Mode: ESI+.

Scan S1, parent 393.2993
123.0443 100 C7H7O2+
137.0598 3
361.2737 13 C23H37O3+
375.3259 17
Likely formula C24H40O4 ([M+H]+, ion C24H41O4+). tR 10.2 min.
Ranked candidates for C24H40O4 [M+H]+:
  13% COC(=O)CCCCCCCCCCCCCCCCc1cc(O)cc(O)c1 (in silico)
  87% something else

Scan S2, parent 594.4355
79.0550 4
81.0706 16 C6H9+
83.0861 7 C6H11+
93.0705 6 C7H9+
95.0861 14 C7H11+
97.1018 9 C7H13+
99.0811 4 C6H11O+
105.0702 5 C8H9+
107.0860 11 C8H11+
109.1017 11 C8H13+
119.0860 4 C9H11+
121.1014 8 C9H13+
123.1173 5 C9H15+
125.0964 14 C8H13O+
133.1014 7 C10H13+
135.0807 6 C9H11O+
135.1171 9 C10H15+
147.1171 7 C11H15+
149.1326 6 C11H17+
153.0914 6 C9H13O2+
161.1325 7 C12H17+
175.1483 5 C13H19+
203.1280 70 C10H19O4+
215.1800 6 C16H23+
221.1539 6 C14H21O2+
247.1695 6 C16H23O2+
264.2687 5 C18H34N+
275.2014 6 C18H27O2+
281.1362 4
310.3115 6 C20H40NO+
321.2578 4 C24H33+
339.2685 9
357.2791 100 C24H37O2+
412.3654 5
414.3719 4
576.5063 4
Likely formula C34H56O7 ([M+NH4]+, ion C34H60NO7+). Likely class: Steroids and steroid derivatives. tR 10.3 min.
Ranked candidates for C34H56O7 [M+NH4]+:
  4% CC(CCC(=O)O)C1CCC2C3C(O)CC4CC(OC(=O)CCCCCCCCC(=O)O)CCC4(C)C3CCC12C (in silico)
  3% CC(CCC(=O)O)C1CCC2C3CCC4CC(OC(=O)CCCCCCCCC(=O)O)CCC4(C)C3CC(O)C12C (in silico)
  3% COC(=O)CCCCCCCC(=O)OC1CCC2(C)C(C1)CC(O)C1C2CCC2(C)C(C(C)CCC(=O)O)CCC12 (in silico)
  90% something else

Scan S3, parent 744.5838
83.0862 6 C6H11+
85.1018 18 C6H13+
87.0447 10 C4H7O2+
89.0603 100 C4H9O2+
97.1017 8 C7H13+
99.1173 2
111.1173 5 C8H15+
117.0914 11 C6H13O2+
131.0704 3
133.0861 53 C6H13O3+
161.1173 2
177.1123 17 C8H17O4+
221.1380 3
313.3103 5 C20H41O2+
357.3365 3
727.5566 4
744.5734 2
Likely formula C38H78O12 ([M+NH4]+, ion C38H82NO12+). Likely class: Organooxygen compounds. tR 10.6 min.
Ranked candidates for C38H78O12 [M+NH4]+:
  44% CCCCCCCCCCCCCCCCOCCOCCOCCOCCOCCOCCOCCOCCOCCOCCOCCO
  56% something else

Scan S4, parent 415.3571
81.0706 9 C6H9+
83.0862 2 C6H11+
93.0705 2 C7H9+
95.0861 8 C7H11+
97.1017 3 C7H13+
105.0704 2 C8H9+
107.0860 3 C8H11+
109.1017 5 C8H13+
111.1173 1 C8H15+
119.0860 2 C9H11+
121.1014 2 C9H13+
123.1171 2 C9H15+
133.1015 3 C10H13+
135.1170 3 C10H15+
137.1327 1 C10H17+
145.1013 2 C11H13+
147.1170 2 C11H15+
149.1329 2 C11H17+
157.1015 3 C12H13+
159.1171 4 C12H15+
161.0960 1 C11H13O+
161.1328 1 C12H17+
163.1120 2 C11H15O+
163.1482 2 C12H19+
173.1326 2 C13H17+
175.1120 6 C12H15O+
199.1485 2 C15H19+
211.1482 2 C16H19+
213.1639 1 C16H21+
229.1588 1 C16H21O+
253.1947 2
271.2061 1 C19H27O+
345.3270 2
379.3362 6 C28H43+
397.3468 11 C28H45O+
415.3574 100 C28H47O2+ precursor
Likely formula C28H46O2 ([M+H]+, ion C28H47O2+). Likely class: Steroids and steroid derivatives. tR 11.0 min.
Ranked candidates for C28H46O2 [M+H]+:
  12% 7-Ketocampesterol, CC(C)C(C)CCC(C)C1CCC2C3C(=O)C=C4CC(O)CCC4(C)C3CCC12C
  10% CC(C)C(C)CCC(C)C1CCC2C3C(C=O)=C4CC(O)CCC4(C)C3CCC12C
  4% 5a-Campestan-3,6-dion, CC(C)C(C)CCC(C)C1CCC2C3CC(=O)C4CC(=O)CCC4(C)C3CCC12C
  4% CCC(CCCC1CCC2C3C(=O)C=C4CC(O)CCC4(C)C3CCC12C)C(C)C
  3% CC(CCCC(C)(C)C)C1CCC2C3C(=O)C=C4CC(O)CCC4(C)C3CCC12C
  67% something else

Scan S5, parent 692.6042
81.0705 24 C6H9+
83.0862 70 C6H11+
85.1018 19 C6H13+
95.0861 26 C7H11+
97.1017 100 C7H13+
99.0810 3
101.0966 5 C6H13O+
109.1016 20 C8H13+
111.1172 59 C8H15+
115.0759 2
117.0914 30 C6H13O2+
123.1171 11 C9H15+
125.1328 23 C9H17+
137.1326 6 C10H17+
139.1482 6 C10H19+
151.1482 4
153.1638 3
165.1639 3
175.1330 6 C9H19O3+
179.1796 2
193.1953 2
233.1745 2
291.3045 6 C21H39+
309.3153 9 C21H41O+
367.3573 10 C24H47O2+
Level 4: C39H82NO8+. tR 12.3 min.

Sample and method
Organism: Mus musculus
Instrument: Q Exactive
Study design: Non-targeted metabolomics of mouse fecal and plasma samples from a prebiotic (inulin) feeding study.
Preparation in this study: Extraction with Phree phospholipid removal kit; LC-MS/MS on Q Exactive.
Extract: Phree phospholipid removal kit
Material: feces
Treatment: inulin prebiotic
Data set: Plasma and Fecal Samples
